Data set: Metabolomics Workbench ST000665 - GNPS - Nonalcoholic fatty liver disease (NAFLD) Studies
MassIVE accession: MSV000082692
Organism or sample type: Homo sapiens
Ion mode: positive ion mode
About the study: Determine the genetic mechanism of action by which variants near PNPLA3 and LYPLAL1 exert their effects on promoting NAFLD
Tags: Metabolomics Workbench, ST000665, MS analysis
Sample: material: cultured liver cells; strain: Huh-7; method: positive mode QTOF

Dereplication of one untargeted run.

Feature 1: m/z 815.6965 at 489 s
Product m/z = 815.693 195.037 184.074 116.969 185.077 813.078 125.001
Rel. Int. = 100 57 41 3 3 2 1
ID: Lipid: SM 42:1;O2 (C47H95N2O6P, [M+H]+).

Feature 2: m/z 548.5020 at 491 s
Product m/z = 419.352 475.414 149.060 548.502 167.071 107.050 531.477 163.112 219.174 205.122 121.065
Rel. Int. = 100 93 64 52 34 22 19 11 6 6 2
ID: The ion is C35H66NO3+. Class: Fatty Acyls. (p = 1.00)

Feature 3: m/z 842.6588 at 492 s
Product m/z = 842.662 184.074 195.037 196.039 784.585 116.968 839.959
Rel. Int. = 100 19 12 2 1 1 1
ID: Fragments are those of a phosphatidylcholine. Mass fits PC 40:2, C48H92NO8P, as [M+H]+.
